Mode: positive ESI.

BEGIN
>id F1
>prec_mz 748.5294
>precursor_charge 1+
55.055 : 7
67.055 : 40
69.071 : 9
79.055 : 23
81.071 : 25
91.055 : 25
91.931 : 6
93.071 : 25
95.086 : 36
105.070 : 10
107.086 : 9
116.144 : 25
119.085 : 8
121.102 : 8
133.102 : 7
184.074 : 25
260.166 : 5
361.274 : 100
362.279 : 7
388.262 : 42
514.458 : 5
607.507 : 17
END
Composition C43H75NO7P+; not identified further. RT 7.3 min.
Peak assignments: 55.055: C4H7+ | 67.055: C5H7+ | 69.071: C5H9+ | 79.055: C6H7+ | 81.071: C6H9+ | 91.055: C7H7+ | 93.071: C7H9+ | 95.086: C7H11+ | 105.070: C8H9+ | 107.086: C8H11+ | 116.144: C7H18N+ | 119.085: C9H11+ | 121.102: C9H13+ | 133.102: C10H13+ | 184.074: C5H15NO4P+ | 260.166: C16H22NO2+ | 361.274: C23H37O3+ | 388.262: C20H39NO4P+

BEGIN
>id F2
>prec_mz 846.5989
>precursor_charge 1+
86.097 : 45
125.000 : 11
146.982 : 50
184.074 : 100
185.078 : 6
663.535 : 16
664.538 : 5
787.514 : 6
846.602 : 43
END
Composition C47H86NNaO8P+; not identified further. Class: Glycerophospholipids. RT 9.6 min.
Peak assignments: 86.097: C5H12N+ | 146.982: C2H5NaO4P+ | 846.602: C47H86NNaO8P+ precursor

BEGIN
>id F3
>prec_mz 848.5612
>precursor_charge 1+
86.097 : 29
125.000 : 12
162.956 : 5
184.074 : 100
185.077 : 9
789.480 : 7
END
No confident match or formula. RT 8.8 min.

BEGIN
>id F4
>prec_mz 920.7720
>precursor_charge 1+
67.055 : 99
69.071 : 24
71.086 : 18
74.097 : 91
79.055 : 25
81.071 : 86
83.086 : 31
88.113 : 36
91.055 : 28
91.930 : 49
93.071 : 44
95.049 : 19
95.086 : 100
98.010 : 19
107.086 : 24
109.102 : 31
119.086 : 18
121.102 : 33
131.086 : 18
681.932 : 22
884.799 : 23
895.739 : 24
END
Composition C59H102NO6+; not identified further. RT 12.1 min.
Peak assignments: 67.055: C5H7+ | 69.071: C5H9+ | 71.086: C5H11+ | 79.055: C6H7+ | 81.071: C6H9+ | 83.086: C6H11+ | 91.055: C7H7+ | 93.071: C7H9+ | 95.049: C6H7O+ | 95.086: C7H11+ | 107.086: C8H11+ | 109.102: C8H13+ | 119.086: C9H11+ | 121.102: C9H13+ | 131.086: C10H11+

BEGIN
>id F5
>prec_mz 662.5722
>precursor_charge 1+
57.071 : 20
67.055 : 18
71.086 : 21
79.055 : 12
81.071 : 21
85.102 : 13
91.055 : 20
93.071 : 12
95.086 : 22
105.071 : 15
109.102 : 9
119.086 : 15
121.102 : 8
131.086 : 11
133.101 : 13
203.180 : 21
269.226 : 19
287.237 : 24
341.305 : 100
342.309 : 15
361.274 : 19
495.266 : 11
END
Tentative: DG 18:0_20:4 (C41H72O5, [M+NH4]+). RT 10.9 min.
Peak assignments: 91.055: C7H7+ | 93.071: C7H9+ | 95.086: C7H11+ | 105.071: C8H9+ | 109.102: C8H13+ | 119.086: C9H11+ | 121.102: C9H13+ | 131.086: C10H11+ | 133.101: C10H13+ | 203.180: C15H23+ | 269.226: C20H29+ | 287.237: C20H31O+ | 341.305: C21H41O3+ | 361.274: C23H37O3+

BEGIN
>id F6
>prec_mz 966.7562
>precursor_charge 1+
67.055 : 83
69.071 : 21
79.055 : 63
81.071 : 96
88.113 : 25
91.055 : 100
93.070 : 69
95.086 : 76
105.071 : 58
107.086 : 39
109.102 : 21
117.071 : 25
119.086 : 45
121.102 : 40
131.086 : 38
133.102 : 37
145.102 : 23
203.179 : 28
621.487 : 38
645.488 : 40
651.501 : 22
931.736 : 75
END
Composition C63H100NO6+; not identified further. RT 12.1 min.
Peak assignments: 67.055: C5H7+ | 69.071: C5H9+ | 79.055: C6H7+ | 81.071: C6H9+ | 91.055: C7H7+ | 93.070: C7H9+ | 95.086: C7H11+ | 105.071: C8H9+ | 107.086: C8H11+ | 109.102: C8H13+ | 117.071: C9H9+ | 119.086: C9H11+ | 121.102: C9H13+ | 131.086: C10H11+ | 133.102: C10H13+ | 145.102: C11H13+ | 645.488: C43H65O4+ | 651.501: C42H67O5+

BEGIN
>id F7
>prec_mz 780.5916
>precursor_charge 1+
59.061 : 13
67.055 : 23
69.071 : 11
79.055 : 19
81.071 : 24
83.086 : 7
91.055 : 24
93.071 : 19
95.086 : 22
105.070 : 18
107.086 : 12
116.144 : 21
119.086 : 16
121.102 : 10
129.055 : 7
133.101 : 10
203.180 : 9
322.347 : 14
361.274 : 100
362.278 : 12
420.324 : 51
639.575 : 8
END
Likely formula C45H82NO7P ([M+H]+, ion C45H83NO7P+). Class: Glycerophospholipids. RT 10.9 min.
Peak assignments: 67.055: C5H7+ | 69.071: C5H9+ | 79.055: C6H7+ | 81.071: C6H9+ | 83.086: C6H11+ | 91.055: C7H7+ | 93.071: C7H9+ | 95.086: C7H11+ | 105.070: C8H9+ | 107.086: C8H11+ | 116.144: C7H18N+ | 119.086: C9H11+ | 121.102: C9H13+ | 129.055: C6H9O3+ | 133.101: C10H13+ | 203.180: C15H23+ | 322.347: C22H44N+ | 361.274: C23H37O3+ | 420.324: C22H47NO4P+ | 639.575: C43H75O3+ loss of C2H8NO4P

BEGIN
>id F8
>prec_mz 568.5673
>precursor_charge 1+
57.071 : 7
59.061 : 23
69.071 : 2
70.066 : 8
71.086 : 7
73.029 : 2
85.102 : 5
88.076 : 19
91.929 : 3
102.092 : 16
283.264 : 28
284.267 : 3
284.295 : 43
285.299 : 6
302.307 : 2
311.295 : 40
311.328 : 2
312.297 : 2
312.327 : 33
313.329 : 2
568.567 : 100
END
Composition C36H74NO3+; not identified further. Class: Fatty Acyls. RT 10.0 min.
Peak assignments: 57.071: C4H9+ | 69.071: C5H9+ | 71.086: C5H11+ | 73.029: C3H5O2+ | 85.102: C6H13+ | 283.264: C18H35O2+ | 284.295: C18H38NO+ | 302.307: C18H40NO2+ | 311.295: C20H39O2+ | 312.327: C20H42NO+ | 568.567: C36H74NO3+ precursor

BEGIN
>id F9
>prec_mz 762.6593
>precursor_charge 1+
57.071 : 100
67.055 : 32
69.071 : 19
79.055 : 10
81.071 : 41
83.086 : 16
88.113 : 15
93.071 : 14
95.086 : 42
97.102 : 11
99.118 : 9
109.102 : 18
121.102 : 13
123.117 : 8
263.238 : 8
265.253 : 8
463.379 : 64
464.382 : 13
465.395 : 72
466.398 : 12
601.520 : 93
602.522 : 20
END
Composition C47H88NO6+; not identified further. RT 11.8 min.
Peak assignments: 57.071: C4H9+ | 67.055: C5H7+ | 69.071: C5H9+ | 79.055: C6H7+ | 81.071: C6H9+ | 83.086: C6H11+ | 93.071: C7H9+ | 95.086: C7H11+ | 97.102: C7H13+ | 99.118: C7H15+ | 109.102: C8H13+ | 121.102: C9H13+ | 123.117: C9H15+ | 263.238: C18H31O+ | 265.253: C18H33O+ | 463.379: C29H51O4+ | 465.395: C29H53O4+ | 601.520: C39H69O4+ loss of C8H19NO2

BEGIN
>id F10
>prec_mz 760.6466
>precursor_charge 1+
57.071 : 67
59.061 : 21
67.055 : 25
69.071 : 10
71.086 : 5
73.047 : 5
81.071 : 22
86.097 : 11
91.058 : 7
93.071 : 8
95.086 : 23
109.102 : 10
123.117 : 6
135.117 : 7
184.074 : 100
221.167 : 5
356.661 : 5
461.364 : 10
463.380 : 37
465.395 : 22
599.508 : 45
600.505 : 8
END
Formula only (level 4): ion C47H86NO6+; adduct uncertain. RT 11.6 min.
Peak assignments: 57.071: C4H9+ | 67.055: C5H7+ | 69.071: C5H9+ | 71.086: C5H11+ | 81.071: C6H9+ | 86.097: C5H12N+ | 93.071: C7H9+ | 95.086: C7H11+ | 109.102: C8H13+ | 123.117: C9H15+ | 135.117: C10H15+ | 184.074: C9H12O4+• | 461.364: C29H49O4+ | 463.380: C29H51O4+ | 465.395: C29H53O4+ | 599.508: C39H67O4+ loss of C8H19NO2 | 600.505: C38H66NO4+ loss of C9H20O2

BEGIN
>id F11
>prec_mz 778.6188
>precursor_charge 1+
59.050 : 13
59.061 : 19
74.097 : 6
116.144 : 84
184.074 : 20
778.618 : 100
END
[M+Na]+ of HexCer 38:1;O2, C44H85NO8. Another ion of the same compound would help confirm this. RT 10.6 min.
Peak assignments: 59.050: C3H7O+ | 74.097: C4H12N+ | 116.144: C7H18N+ | 778.618: C44H85NNaO8+ precursor

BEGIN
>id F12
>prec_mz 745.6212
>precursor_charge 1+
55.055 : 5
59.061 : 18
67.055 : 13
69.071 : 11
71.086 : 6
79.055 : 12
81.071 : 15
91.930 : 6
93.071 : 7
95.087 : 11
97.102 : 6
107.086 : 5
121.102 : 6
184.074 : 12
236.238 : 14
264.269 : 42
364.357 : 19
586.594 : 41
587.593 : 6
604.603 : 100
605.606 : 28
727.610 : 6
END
Composition C42H86N2O6P+; not identified further. RT 11.0 min.
Peak assignments: 55.055: C4H7+ | 59.061: C2H7N2+ | 67.055: C5H7+ | 69.071: C5H9+ | 71.086: C5H11+ | 79.055: C6H7+ | 81.071: C6H9+ | 93.071: C7H9+ | 95.087: C7H11+ | 97.102: C7H13+ | 107.086: C8H11+ | 121.102: C9H13+ | 184.074: C5H15NO4P+ | 236.238: C16H30N+ | 264.269: C18H34N+ | 586.594: C40H76NO+ loss of C2H10NO5P | 604.603: C40H78NO2+ loss of C2H8NO4P

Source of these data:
Organism or sample type: Homo sapiens
Sample: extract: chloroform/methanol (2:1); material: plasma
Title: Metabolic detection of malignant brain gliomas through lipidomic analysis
